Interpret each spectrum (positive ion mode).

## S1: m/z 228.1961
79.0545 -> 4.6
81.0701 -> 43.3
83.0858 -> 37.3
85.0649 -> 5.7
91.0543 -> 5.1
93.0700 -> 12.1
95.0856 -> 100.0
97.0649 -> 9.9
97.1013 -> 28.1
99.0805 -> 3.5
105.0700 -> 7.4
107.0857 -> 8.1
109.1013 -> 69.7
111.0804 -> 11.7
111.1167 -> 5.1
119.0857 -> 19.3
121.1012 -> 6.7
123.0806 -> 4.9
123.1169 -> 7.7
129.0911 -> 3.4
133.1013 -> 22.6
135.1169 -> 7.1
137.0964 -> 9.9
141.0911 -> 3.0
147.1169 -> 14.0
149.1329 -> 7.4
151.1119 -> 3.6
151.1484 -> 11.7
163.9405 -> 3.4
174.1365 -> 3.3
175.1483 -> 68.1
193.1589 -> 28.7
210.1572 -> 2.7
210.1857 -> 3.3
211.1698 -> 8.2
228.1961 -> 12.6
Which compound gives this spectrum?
The ion is C13H26NO2+. Class: Fatty Acyls. Observed at 491 s.

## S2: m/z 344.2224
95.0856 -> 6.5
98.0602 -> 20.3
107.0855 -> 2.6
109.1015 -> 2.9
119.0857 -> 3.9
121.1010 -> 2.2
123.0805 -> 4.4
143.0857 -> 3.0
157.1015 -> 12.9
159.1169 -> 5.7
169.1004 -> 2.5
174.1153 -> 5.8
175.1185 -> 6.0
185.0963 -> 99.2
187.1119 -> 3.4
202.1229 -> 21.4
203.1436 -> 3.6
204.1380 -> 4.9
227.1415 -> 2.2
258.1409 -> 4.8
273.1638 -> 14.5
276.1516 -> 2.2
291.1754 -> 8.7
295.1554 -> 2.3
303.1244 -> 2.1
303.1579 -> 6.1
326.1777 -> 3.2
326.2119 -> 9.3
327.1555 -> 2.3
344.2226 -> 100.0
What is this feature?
Fragment formulas: 202.1229 C13H16NO+, 185.0963 C13H13O+, 98.0602 C5H8NO+. The ion is C21H30NO3+. Observed at 491 s.

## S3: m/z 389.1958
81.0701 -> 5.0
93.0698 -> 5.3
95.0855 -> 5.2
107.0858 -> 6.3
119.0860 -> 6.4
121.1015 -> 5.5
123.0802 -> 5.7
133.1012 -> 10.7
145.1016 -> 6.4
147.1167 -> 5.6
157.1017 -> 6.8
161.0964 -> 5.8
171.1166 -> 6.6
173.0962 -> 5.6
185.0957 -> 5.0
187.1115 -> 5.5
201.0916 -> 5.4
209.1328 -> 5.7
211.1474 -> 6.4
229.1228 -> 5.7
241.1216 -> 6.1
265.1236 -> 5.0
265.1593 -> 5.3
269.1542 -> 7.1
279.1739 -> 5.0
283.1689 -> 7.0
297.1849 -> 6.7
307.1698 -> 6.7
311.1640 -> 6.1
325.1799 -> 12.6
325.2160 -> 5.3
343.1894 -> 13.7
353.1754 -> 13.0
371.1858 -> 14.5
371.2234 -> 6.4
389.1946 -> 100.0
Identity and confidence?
Peaks explained: 371.1858 C22H27O5+, 353.1754 C22H25O4+, 343.1894 C21H27O4+, 325.1799 C21H25O3+. The ion is C22H29O6+. Observed at 494 s.

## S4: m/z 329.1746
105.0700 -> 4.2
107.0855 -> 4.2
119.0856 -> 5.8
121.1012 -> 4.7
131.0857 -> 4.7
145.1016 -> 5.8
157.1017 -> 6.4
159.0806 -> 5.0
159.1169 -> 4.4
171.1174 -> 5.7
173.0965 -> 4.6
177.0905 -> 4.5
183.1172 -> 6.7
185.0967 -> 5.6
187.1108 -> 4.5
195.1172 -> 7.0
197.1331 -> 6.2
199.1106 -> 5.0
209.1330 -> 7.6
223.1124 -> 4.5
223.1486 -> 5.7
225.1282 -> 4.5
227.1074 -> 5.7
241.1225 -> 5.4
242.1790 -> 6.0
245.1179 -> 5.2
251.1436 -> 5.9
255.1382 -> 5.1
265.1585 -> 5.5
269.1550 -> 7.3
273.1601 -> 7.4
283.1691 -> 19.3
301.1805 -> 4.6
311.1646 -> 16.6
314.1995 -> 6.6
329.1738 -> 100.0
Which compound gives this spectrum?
Assigned ions: 311.1646 C20H23O3+, 283.1691 C19H23O2+, 209.1330 C16H17+, 195.1172 C15H15+. The ion is C20H25O4+. Observed at 495 s.

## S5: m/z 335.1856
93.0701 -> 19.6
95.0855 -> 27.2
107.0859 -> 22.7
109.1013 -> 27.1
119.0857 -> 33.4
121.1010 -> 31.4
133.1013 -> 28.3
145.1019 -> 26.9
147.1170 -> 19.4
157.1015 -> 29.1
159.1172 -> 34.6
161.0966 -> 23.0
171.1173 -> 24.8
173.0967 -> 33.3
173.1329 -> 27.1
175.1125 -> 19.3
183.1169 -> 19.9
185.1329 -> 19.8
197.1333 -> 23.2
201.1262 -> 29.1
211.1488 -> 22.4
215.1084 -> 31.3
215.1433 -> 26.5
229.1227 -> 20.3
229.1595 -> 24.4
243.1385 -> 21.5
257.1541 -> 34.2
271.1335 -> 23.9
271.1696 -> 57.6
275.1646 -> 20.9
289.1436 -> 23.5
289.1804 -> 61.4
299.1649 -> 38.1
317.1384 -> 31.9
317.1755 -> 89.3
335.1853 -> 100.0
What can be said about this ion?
The ion is C19H27O5+. Observed at 495 s.

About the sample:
Source given for the study: environmental samples
Acquired on: Q Exactive
Preparation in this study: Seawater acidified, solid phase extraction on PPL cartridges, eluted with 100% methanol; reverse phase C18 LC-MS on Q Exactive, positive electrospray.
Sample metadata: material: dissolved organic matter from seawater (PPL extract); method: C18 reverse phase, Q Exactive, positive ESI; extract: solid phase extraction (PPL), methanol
Project: Lab ETNP 2017 and 2018
